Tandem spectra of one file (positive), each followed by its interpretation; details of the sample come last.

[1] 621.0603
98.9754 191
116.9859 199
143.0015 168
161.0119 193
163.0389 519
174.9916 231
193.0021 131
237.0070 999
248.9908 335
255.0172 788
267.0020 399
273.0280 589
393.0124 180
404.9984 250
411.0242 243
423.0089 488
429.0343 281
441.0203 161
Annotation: Unknown. Observed at 15.9 min.

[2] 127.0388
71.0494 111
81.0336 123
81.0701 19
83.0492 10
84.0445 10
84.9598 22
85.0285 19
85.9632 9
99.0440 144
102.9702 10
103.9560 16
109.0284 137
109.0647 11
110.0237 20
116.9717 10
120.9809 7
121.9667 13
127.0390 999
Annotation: Ion formula C6H7O3+; adduct and structure open. Confidence 1.00. Observed at 15.9 min.
Fragment ions: 127.0390 precursor; 109.0284 C6H5O2+ loss of H2O; 99.0440 C5H7O2+ loss of CO; 85.0285 C4H5O2+ loss of C2H2O; 83.0492 C5H7O+ loss of CO2; 81.0336 C5H5O+ loss of CH2O2; 71.0494 C4H7O+ loss of C2O2

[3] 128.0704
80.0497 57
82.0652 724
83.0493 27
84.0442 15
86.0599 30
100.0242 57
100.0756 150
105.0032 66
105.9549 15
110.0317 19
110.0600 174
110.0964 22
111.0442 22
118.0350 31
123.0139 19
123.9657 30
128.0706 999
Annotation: Ion formula C6H10NO2+; adduct and structure open. Confidence 0.97. Observed at 16.0 min.
Fragment ions: 128.0706 precursor; 110.0600 C6H8NO+ loss of H2O; 100.0756 C5H10NO+ loss of CO; 86.0599 C4H8NO+ loss of C2H2O; 82.0652 C5H8N+ loss of CH2O2; 80.0497 C5H6N+ loss of CH4O2

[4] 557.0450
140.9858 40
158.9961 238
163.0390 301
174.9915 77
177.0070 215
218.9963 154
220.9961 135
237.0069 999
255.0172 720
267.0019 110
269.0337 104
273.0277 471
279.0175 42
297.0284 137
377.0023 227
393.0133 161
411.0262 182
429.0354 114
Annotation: No annotation. Observed at 15.9 min.

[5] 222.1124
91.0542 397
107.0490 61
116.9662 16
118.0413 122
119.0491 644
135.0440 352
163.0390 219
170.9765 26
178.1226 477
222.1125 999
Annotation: Ion formula C12H16NO3+; adduct and structure open. Confidence 1.00. Observed at 16.0 min.
Fragment ions: 222.1125 precursor; 178.1226 C11H16NO+ loss of CO2; 163.0390 C9H7O3+ loss of C3H9N; 135.0440 C8H7O2+ loss of C4H9NO; 119.0491 C8H7O+; 118.0413 C8H6O+•; 107.0490 C7H7O+; 91.0542 C7H7+

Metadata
Organism or sample type: Solanum lycopersicum
Instrument: Q Exactive
Preparation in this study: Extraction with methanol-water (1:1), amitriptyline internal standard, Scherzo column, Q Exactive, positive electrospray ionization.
Material: Seedling
Method: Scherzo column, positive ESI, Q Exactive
Extract: methanol-water (1:1)
Time: 3 days post planting
Dataset: Tomato Endophyte Positive Mode
Accession: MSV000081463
